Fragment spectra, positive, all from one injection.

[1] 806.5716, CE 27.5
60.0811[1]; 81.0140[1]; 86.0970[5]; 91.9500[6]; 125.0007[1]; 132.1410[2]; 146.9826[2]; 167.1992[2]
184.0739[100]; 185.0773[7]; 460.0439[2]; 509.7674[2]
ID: Lipid PC 38:6 (C46H80NO8P, [M+H]+); chains and positions are not fixed. Estimated probability 0.95. Observed at 839 s.
Assigned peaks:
m/z 86.0970 C5H12N+
m/z 184.0739 C5H15NO4P+

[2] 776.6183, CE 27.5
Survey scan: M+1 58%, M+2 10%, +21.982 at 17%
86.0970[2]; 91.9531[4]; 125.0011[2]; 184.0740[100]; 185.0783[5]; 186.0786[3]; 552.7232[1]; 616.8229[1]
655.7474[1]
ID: Lipid: PC 35:0 (C43H86NO8P, [M+H]+). Observed at 852 s.
Assigned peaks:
m/z 184.0740 C5H15NO4P+

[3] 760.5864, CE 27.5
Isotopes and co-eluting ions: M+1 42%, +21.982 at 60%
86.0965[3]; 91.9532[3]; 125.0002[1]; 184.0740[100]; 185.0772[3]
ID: Fragments are those of a phosphatidylcholine. Mass fits PC 34:1, C42H82NO8P, as [M+H]+. Observed at 834 s.
Assigned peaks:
m/z 184.0740 C5H15NO4P+

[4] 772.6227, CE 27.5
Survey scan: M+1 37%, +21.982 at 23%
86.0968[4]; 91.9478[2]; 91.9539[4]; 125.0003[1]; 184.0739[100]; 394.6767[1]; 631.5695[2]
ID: Level 3: PC O-36:2 | C44H86NO7P | [M+H]+. Observed at 852 s.
Assigned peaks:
m/z 184.0739 C5H15NO4P+

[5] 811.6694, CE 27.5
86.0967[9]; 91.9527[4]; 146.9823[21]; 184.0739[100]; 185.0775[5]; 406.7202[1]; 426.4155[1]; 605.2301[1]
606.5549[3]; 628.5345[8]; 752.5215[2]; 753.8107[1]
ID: Lipid SM 42:3;O2 (C47H91N2O6P, [M+H]+); chains and positions are not fixed. Estimated probability 0.98. Observed at 842 s.
Assigned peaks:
m/z 86.0967 C5H12N+
m/z 184.0739 C5H15NO4P+

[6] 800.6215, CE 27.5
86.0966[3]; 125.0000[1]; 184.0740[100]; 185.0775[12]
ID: Likely formula C45H86NO8P ([M+H]+, ion C45H87NO8P+). Likely class: Glycerophospholipids. Estimated probability 0.98. Observed at 827 s.
Assigned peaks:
m/z 184.0740 C5H15NO4P+

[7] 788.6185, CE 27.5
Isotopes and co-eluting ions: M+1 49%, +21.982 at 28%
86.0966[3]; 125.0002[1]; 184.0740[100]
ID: Likely formula C44H86NO8P ([M+H]+, ion C44H87NO8P+). Likely class: Glycerophospholipids. Estimated probability 0.99. Observed at 839 s.
Assigned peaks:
m/z 184.0740 C5H15NO4P+

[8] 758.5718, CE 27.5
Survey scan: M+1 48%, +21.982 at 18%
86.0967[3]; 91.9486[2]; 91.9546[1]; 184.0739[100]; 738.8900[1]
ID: [M+H]+ of PC 34:2, C42H80NO8P (rule-based lipid annotation). Observed at 841 s.
Assigned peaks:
m/z 184.0739 C5H15NO4P+

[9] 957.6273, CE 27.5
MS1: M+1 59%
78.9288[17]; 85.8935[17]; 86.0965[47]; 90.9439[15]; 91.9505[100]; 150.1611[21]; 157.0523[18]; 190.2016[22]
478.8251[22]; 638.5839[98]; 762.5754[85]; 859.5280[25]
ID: Not annotated. Observed at 827 s.

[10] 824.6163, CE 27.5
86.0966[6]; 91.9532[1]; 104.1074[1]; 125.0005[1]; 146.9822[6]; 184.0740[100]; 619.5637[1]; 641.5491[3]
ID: Likely formula C47H86NO8P ([M+H]+, ion C47H87NO8P+). Likely class: Glycerophospholipids. Estimated probability 0.99. Observed at 842 s.
Assigned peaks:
m/z 86.0966 C5H12N+
m/z 184.0740 C5H15NO4P+

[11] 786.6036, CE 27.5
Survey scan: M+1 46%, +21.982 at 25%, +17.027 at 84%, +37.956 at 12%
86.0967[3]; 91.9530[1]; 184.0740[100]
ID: Ion formula C44H85NO8P+; adduct and structure open. Likely class: Glycerophospholipids. Estimated probability 0.99. Observed at 841 s.
Assigned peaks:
m/z 184.0740 C5H15NO4P+

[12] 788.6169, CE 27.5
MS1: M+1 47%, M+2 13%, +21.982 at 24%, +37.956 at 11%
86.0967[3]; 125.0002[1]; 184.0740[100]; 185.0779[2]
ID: Likely formula C44H86NO8P ([M+H]+, ion C44H87NO8P+). Likely class: Glycerophospholipids. Estimated probability 0.99. Observed at 861 s.
Assigned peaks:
m/z 184.0740 C5H15NO4P+

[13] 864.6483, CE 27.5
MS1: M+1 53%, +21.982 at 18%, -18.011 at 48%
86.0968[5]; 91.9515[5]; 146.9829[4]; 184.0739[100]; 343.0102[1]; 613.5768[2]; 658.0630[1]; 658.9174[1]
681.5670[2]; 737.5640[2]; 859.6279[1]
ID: Likely formula C50H90NO8P ([M+H]+, ion C50H91NO8P+). Likely class: Glycerophospholipids. Estimated probability 0.99. Observed at 856 s.
Assigned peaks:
m/z 86.0968 C5H12N+
m/z 184.0739 C5H15NO4P+

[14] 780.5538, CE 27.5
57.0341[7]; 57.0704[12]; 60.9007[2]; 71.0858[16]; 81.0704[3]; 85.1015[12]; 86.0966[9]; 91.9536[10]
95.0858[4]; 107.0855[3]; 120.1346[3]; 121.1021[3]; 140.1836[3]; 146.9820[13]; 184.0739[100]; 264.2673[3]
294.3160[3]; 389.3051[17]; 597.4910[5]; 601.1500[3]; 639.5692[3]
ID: Likely formula C44H78NO8P ([M+H]+, ion C44H79NO8P+). Likely class: Glycerophospholipids. Estimated probability 0.99. Observed at 834 s.
Assigned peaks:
m/z 57.0341 C3H5O+
m/z 57.0704 C4H9+
m/z 71.0858 C5H11+
m/z 85.1015 C6H13+
m/z 86.0966 C5H12N+
m/z 95.0858 C7H11+
m/z 184.0739 C5H15NO4P+
m/z 389.3051 C25H41O3+

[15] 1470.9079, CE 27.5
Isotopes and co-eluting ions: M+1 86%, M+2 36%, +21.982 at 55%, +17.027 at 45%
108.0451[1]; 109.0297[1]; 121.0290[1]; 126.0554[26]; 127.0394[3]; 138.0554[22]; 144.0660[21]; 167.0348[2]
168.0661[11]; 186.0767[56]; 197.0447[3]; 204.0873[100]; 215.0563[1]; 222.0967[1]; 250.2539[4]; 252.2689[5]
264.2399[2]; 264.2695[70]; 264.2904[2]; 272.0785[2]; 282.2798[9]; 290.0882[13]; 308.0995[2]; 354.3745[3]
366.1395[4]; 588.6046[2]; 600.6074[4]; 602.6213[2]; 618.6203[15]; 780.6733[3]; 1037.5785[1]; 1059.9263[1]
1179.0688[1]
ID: Unassigned. Observed at 834 s.

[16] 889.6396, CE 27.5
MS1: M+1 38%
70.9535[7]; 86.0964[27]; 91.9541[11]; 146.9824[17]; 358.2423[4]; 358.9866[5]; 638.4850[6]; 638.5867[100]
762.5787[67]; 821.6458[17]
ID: Not annotated. Observed at 826 s.

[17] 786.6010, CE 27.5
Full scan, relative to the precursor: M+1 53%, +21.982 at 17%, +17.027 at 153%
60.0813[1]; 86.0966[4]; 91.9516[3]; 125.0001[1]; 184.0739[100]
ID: [M+H]+ of PC 36:2, C44H84NO8P (rule-based lipid annotation). Observed at 864 s.
Assigned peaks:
m/z 86.0966 C5H12N+
m/z 184.0739 C5H15NO4P+

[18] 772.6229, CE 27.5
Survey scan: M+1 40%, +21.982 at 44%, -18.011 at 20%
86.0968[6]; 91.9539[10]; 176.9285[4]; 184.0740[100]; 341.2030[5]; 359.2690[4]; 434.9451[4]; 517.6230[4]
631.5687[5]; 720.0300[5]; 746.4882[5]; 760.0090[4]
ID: ether phosphatidylcholine; PC O-36:2; C44H86NO7P; [M+H]+. Sum composition; the individual chains are not resolved. Observed at 828 s.
Assigned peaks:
m/z 86.0968 C5H12N+
m/z 184.0740 C5H15NO4P+
m/z 631.5687 C41H75O4+

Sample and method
Acquired on: Thermo Q Exactive Orbitrap
This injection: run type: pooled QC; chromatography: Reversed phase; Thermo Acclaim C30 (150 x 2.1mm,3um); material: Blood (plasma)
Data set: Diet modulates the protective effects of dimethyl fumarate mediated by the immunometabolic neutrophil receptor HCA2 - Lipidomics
